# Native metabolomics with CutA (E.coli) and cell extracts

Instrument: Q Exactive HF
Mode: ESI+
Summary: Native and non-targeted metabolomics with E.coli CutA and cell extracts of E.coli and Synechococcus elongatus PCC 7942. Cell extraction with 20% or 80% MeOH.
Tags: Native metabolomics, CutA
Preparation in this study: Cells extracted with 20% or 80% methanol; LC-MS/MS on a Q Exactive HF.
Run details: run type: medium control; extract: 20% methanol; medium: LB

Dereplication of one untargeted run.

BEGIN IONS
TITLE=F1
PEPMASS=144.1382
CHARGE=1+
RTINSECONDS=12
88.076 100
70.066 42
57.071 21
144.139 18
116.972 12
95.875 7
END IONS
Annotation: Ion C8H18NO+, likely [M+H]+ of C8H17NO; structure open. Confidence 0.93.
Peak formulas, by exact mass: 57.071: C4H9+; 70.066: C4H8N+; 88.076: C4H10NO+; 144.139: C8H18NO+ (precursor)

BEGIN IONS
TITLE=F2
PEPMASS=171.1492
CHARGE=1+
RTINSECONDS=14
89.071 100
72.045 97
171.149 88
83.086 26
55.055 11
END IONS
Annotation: Ion C9H19N2O+, likely [M+H]+ of C9H18N2O; structure open. Confidence 0.91.
Peak formulas, by exact mass: 55.055: C4H7+; 72.045: C3H6NO+; 83.086: C6H11+; 89.071: C3H9N2O+; 171.149: C9H19N2O+ (precursor)
Ranked candidates for C9H18N2O [M+H]+: 3-Cyclohexyl-1,1-dimethylurea, CN(C)C(=O)NC1CCCCC1: 0.28; not listed: 0.72

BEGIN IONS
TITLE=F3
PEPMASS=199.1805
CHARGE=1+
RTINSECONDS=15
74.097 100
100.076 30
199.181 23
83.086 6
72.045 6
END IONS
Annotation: Ion C11H23N2O+, likely [M+H]+ of C11H22N2O; structure open. Class: Organic carbonic acids and derivatives. Confidence 0.96.
Peak formulas, by exact mass: 72.045: C3H6NO+; 74.097: C4H12N+; 83.086: C6H11+; 100.076: C5H10NO+; 199.181: C11H23N2O+ (precursor)
Ranked candidates for C11H22N2O [M+H]+: 3-cyclohexyl-1,1-diethylurea, CCN(CC)C(=O)NC1CCCCC1: 0.20; not listed: 0.80

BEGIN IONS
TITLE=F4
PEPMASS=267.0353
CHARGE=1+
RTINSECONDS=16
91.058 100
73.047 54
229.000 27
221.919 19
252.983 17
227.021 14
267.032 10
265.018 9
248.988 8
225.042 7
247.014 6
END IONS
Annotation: Unassigned.

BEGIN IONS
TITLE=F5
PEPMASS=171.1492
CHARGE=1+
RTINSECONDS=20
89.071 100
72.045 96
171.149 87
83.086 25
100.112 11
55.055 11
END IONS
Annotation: Ion C9H19N2O+, likely [M+H]+ of C9H18N2O; structure open. Confidence 0.90.
Peak formulas, by exact mass: 55.055: C4H7+; 72.045: C3H6NO+; 83.086: C6H11+; 89.071: C3H9N2O+; 100.112: C6H14N+; 171.149: C9H19N2O+ (precursor)
Ranked candidates for C9H18N2O [M+H]+: 3-Cyclohexyl-1,1-dimethylurea, CN(C)C(=O)NC1CCCCC1: 0.28; not listed: 0.72

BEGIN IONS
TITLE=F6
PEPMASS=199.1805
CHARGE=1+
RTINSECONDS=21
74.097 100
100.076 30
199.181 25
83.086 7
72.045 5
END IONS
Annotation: Ion C11H23N2O+, likely [M+H]+ of C11H22N2O; structure open. Class: Organic carbonic acids and derivatives. Confidence 0.96.
Peak formulas, by exact mass: 72.045: C3H6NO+; 74.097: C4H12N+; 83.086: C6H11+; 100.076: C5H10NO+; 199.181: C11H23N2O+ (precursor)
Ranked candidates for C11H22N2O [M+H]+: 3-cyclohexyl-1,1-diethylurea, CCN(CC)C(=O)NC1CCCCC1: 0.20; not listed: 0.80

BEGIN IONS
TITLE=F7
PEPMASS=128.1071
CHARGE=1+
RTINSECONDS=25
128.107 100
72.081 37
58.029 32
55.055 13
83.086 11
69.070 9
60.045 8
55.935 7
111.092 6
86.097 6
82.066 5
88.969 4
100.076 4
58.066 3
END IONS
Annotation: The ion is C7H14NO+. Confidence 0.97.
Peak formulas, by exact mass: 55.055: C4H7+; 58.029: C2H4NO+; 58.066: C3H8N+; 60.045: C2H6NO+; 69.070: C5H9+; 72.081: C4H10N+; 82.066: C5H8N+; 83.086: C6H11+; 86.097: C5H12N+; 100.076: C5H10NO+; 128.107: C7H14NO+ (precursor)

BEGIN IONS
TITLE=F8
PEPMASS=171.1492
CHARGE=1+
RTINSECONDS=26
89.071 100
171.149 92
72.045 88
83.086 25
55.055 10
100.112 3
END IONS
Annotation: Ion C9H19N2O+, likely [M+H]+ of C9H18N2O; structure open. Confidence 0.91.
Peak formulas, by exact mass: 55.055: C4H7+; 72.045: C3H6NO+; 83.086: C6H11+; 89.071: C3H9N2O+; 171.149: C9H19N2O+ (precursor)
Ranked candidates for C9H18N2O [M+H]+: 3-Cyclohexyl-1,1-dimethylurea, CN(C)C(=O)NC1CCCCC1: 0.28; not listed: 0.72

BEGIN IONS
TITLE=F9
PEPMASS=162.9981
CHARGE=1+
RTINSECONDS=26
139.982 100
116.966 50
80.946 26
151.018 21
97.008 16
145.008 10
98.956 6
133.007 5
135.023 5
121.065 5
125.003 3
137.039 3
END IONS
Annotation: Unassigned.

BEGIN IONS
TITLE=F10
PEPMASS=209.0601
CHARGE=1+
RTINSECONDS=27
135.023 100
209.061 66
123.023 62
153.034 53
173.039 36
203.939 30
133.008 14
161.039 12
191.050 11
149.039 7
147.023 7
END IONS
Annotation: Formula only (level 4): ion C14H9O2+; adduct uncertain.

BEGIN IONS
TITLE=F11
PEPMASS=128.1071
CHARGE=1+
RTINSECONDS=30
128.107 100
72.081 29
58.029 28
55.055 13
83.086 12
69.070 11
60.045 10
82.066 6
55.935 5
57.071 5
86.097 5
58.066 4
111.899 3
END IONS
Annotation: The ion is C7H14NO+. Confidence 0.97.
Peak formulas, by exact mass: 55.055: C4H7+; 57.071: C4H9+; 58.029: C2H4NO+; 58.066: C3H8N+; 60.045: C2H6NO+; 69.070: C5H9+; 72.081: C4H10N+; 82.066: C5H8N+; 83.086: C6H11+; 86.097: C5H12N+; 128.107: C7H14NO+ (precursor)

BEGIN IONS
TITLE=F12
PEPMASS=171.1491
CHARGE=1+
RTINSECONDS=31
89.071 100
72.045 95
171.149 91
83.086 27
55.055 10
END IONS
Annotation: Ion C9H19N2O+, likely [M+H]+ of C9H18N2O; structure open. Confidence 0.91.
Peak formulas, by exact mass: 55.055: C4H7+; 72.045: C3H6NO+; 83.086: C6H11+; 89.071: C3H9N2O+; 171.149: C9H19N2O+ (precursor)
Ranked candidates for C9H18N2O [M+H]+: 3-Cyclohexyl-1,1-dimethylurea, CN(C)C(=O)NC1CCCCC1: 0.28; not listed: 0.72

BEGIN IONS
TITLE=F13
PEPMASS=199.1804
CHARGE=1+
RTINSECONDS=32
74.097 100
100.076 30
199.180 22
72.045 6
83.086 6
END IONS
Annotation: Ion C11H23N2O+, likely [M+H]+ of C11H22N2O; structure open. Class: Organic carbonic acids and derivatives. Confidence 0.96.
Peak formulas, by exact mass: 72.045: C3H6NO+; 74.097: C4H12N+; 83.086: C6H11+; 100.076: C5H10NO+; 199.180: C11H23N2O+ (precursor)
Ranked candidates for C11H22N2O [M+H]+: 3-cyclohexyl-1,1-diethylurea, CCN(CC)C(=O)NC1CCCCC1: 0.20; not listed: 0.80

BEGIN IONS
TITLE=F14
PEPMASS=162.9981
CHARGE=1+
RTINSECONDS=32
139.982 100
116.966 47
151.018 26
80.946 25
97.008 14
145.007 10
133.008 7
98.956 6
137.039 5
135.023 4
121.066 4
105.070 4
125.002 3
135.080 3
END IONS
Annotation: Unassigned.

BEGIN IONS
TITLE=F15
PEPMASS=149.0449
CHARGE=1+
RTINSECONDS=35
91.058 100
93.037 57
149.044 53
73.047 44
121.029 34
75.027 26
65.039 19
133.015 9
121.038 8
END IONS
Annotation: Not annotated.

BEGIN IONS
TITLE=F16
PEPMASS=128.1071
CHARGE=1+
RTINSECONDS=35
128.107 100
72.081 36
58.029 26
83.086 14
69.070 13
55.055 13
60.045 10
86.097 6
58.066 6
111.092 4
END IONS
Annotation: The ion is C7H14NO+. Confidence 0.97.
Peak formulas, by exact mass: 55.055: C4H7+; 58.029: C2H4NO+; 58.066: C3H8N+; 60.045: C2H6NO+; 69.070: C5H9+; 72.081: C4H10N+; 83.086: C6H11+; 86.097: C5H12N+; 128.107: C7H14NO+ (precursor)

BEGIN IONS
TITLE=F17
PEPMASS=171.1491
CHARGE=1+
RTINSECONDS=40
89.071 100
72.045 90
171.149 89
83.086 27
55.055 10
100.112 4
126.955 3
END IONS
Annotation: Ion C9H19N2O+, likely [M+H]+ of C9H18N2O; structure open. Confidence 0.90.
Peak formulas, by exact mass: 55.055: C4H7+; 72.045: C3H6NO+; 83.086: C6H11+; 89.071: C3H9N2O+; 100.112: C6H14N+; 171.149: C9H19N2O+ (precursor)
Ranked candidates for C9H18N2O [M+H]+: 3-Cyclohexyl-1,1-dimethylurea, CN(C)C(=O)NC1CCCCC1: 0.28; not listed: 0.72

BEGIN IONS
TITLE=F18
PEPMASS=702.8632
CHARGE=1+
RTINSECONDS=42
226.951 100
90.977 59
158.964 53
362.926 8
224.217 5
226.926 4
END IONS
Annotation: No confident match or formula.

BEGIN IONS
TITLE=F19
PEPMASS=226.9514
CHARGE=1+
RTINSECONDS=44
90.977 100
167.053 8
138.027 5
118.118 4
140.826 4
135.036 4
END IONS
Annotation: No confident match or formula.

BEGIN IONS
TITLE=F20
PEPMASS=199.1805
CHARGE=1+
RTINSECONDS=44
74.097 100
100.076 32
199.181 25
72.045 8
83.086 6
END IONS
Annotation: Ion C11H23N2O+, likely [M+H]+ of C11H22N2O; structure open. Class: Organic carbonic acids and derivatives. Confidence 0.96.
Peak formulas, by exact mass: 72.045: C3H6NO+; 74.097: C4H12N+; 83.086: C6H11+; 100.076: C5H10NO+; 199.181: C11H23N2O+ (precursor)
Ranked candidates for C11H22N2O [M+H]+: 3-cyclohexyl-1,1-diethylurea, CCN(CC)C(=O)NC1CCCCC1: 0.20; not listed: 0.80
